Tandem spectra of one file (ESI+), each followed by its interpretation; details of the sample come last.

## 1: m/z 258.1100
86.097/845
98.986/1670
104.108/4358 = C5H14NO+ choline
105.110/375
125.000/10000 = C2H6O4P+
126.002/311
166.063/637 = C5H13NO3P+ (piece *P(=O)([O-])OCC[N+](C)(C)C)
184.073/7163 = C5H15NO4P+ phosphocholine head group
185.077/737
258.108/362 = C8H21NO6P+ (precursor)
-> C8H20NO6P, seen as [M+H]+. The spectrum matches Glycero-3-phosphocholine, C[N+](C)(C)CCOP(=O)([O-])OCC(O)CO (MSI level 2). Compound class: Lipids and lipid-like molecules / Glycerophospholipids. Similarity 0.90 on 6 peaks. RT = 0.3 min

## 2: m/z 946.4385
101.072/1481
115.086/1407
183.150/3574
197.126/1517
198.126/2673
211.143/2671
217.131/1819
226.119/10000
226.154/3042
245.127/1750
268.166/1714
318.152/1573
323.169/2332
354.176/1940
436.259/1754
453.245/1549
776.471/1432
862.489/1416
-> Unknown. RT = 5.4 min

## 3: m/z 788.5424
87.101/468
109.102/832 = C8H13+
151.110/620
184.074/10000
185.076/993
260.069/478 = C10H15NO5P+
263.234/501
264.272/506
341.302/529
410.152/497
554.254/482
556.724/497
576.061/577
601.509/591
603.534/3730 = C39H71O4+
604.540/2625 = C35H75NO4P+
605.553/950 = C39H73O4+
606.537/634
-> [M+H]+ of PS 36:2, C42H78NO10P (rule-based lipid annotation). RT = 6.4 min

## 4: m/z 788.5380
132.991/475
133.969/441
184.074/10000 = C5H15NO4P+
185.079/428
211.041/462
218.890/415
297.123/441
342.304/487
350.267/415 = C21H36NO3+
419.895/441
476.393/475 = C26H54NO6+
519.629/432
595.541/462
603.533/3521 = C39H71O4+
604.155/420
604.540/1750 = C35H75NO4P+
605.335/500
662.970/445
-> C42H79NO10P+; most likely C42H78NO10P as [M+H]+. No structure assigned. RT = 6.6 min

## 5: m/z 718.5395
121.109/648
184.077/2671
235.806/602
238.163/648
240.250/609
264.241/648
265.262/628
280.306/602
282.279/853 = C18H36NO+
308.312/589
337.272/695
337.339/615
348.868/589
388.186/641
577.521/10000 = C37H69O4+
578.526/4226
579.512/926 = C33H72O5P+
605.378/767
-> Composition C39H77NO8P+; not identified further. Likely class: Glycerophospholipids. RT = 8.9 min

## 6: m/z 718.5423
79.056/740
97.102/1058 = C7H13+
109.102/864 = C8H13+
123.114/781
184.073/5664 = C5H15NO4P+
185.117/781 = C10H17O3+
239.241/1238
256.027/733
264.237/740
265.259/1245
307.285/740
313.283/878
337.272/726 = C21H37O3+
575.505/10000 = C37H67O4+
576.509/4019
577.521/9917 = C37H69O4+
578.523/3777
579.529/2019
-> Composition C39H77NO8P+; not identified further. Likely class: Glycerophospholipids. RT = 9.0 min

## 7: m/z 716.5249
96.091/430
109.103/597
151.148/602 = C11H19+
184.074/1282 = C5H15NO4P+
239.234/746
282.279/410 = C18H36NO+
306.285/579
313.271/847
320.274/329
337.275/584 = C21H37O3+
575.504/10000 = C37H67O4+
576.509/2993
577.518/4519 = C37H69O4+
578.529/645
579.529/447
713.507/306
-> Composition C39H75NO8P+; not identified further. Likely class: Glycerophospholipids. RT = 9.1 min

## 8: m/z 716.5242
95.087/388
98.990/385
123.119/546
135.118/563
139.147/363
141.162/421
184.074/995 = C5H15NO4P+
239.237/1245 = C16H31O+
245.230/471
263.243/740
314.285/518 = C22H36N+
337.275/823
478.285/416
575.505/10000 = C37H67O4+
576.508/4807
577.517/3169 = C37H69O4+
578.520/879
-> Composition C39H75NO8P+; not identified further. Likely class: Glycerophospholipids. RT = 9.1 min

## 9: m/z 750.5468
109.103/722
121.101/815 = C9H13+
147.118/1008
149.132/734 = C11H17+
184.075/3713 = C12H10NO+
203.177/871
269.230/911
292.297/964
330.283/1052
361.272/10000 = C23H37O3+
362.277/1271
364.263/1572
387.291/6821
388.292/1157
389.302/1379
390.281/1500 = C27H36NO+
606.553/3181
607.563/1250 = C39H75O4+
-> Composition C43H77NO7P+; not identified further. RT = 9.4 min

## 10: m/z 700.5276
184.073/2729 = C5H15NO4P+
245.225/468 = C18H29+
265.259/530
279.271/1593
285.012/733
292.303/491
299.064/649
313.272/729 = C19H37O3+
337.272/10000 = C21H37O3+
338.273/2019
339.293/6201 = C24H37N+•
355.067/1512
359.048/549
364.263/1713
373.098/464
384.318/645
429.090/488
559.497/545
-> Composition C39H75NO7P+; not identified further. RT = 9.7 min

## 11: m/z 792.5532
96.090/540
121.101/600 = C9H13+
123.087/568
157.102/595
184.071/2483
201.163/1063 = C15H21+
310.314/627
339.293/1401 = C24H37N+•
341.302/1218
385.273/1365
422.298/559
603.544/733
604.532/765 = C38H70NO4+
651.534/10000 = C43H71O4+
651.611/829
652.540/5322
653.541/706
653.576/724
-> Composition C45H79NO8P+; not identified further. Likely class: Glycerophospholipids. RT = 9.8 min

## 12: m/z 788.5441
184.074/10000 = C5H15NO4P+
185.078/555
350.278/325
603.534/2285 = C39H71O4+
604.535/679
605.541/429
651.532/1070 = C36H76O7P+
786.598/340
-> C42H79NO10P+; most likely C42H78NO10P as [M+H]+. No structure assigned. RT = 9.8 min

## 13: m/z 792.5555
86.107/621
87.043/753
117.073/646
143.083/959
161.129/696
175.135/709
184.076/2019 = C12H10NO+
185.075/671
199.108/633
233.181/734
310.307/702
354.278/771
475.280/640 = C24H44O7P+
604.546/696 = C42H70NO+
651.536/10000 = C43H71O4+
652.541/5889 = C39H75NO4P+
653.544/1160
792.556/671 = C45H79NO8P+ (precursor)
-> Composition C45H79NO8P+; not identified further. Likely class: Glycerophospholipids. RT = 9.8 min

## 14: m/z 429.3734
135.095/372
137.096/844 = C9H13O+
149.095/988
163.112/922 = C11H15O+
165.092/10000 = C10H13O2+
166.092/560
173.096/398
175.115/517
177.093/1229
179.104/413
187.112/567 = C13H15O+
189.009/481
191.106/1730 = C12H15O2+
205.124/1772
215.141/410
219.138/1086 = C14H19O2+
233.156/458
429.376/1743 = C29H49O2+ (precursor)
-> Composition C29H49O2+; not identified further. RT = 10.5 min

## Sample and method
Organism: Homo sapiens
Mass spectrometer: maXis
Material: breast milk
Extract: methanol-water (4:1)
Clinical group: healthy
Method: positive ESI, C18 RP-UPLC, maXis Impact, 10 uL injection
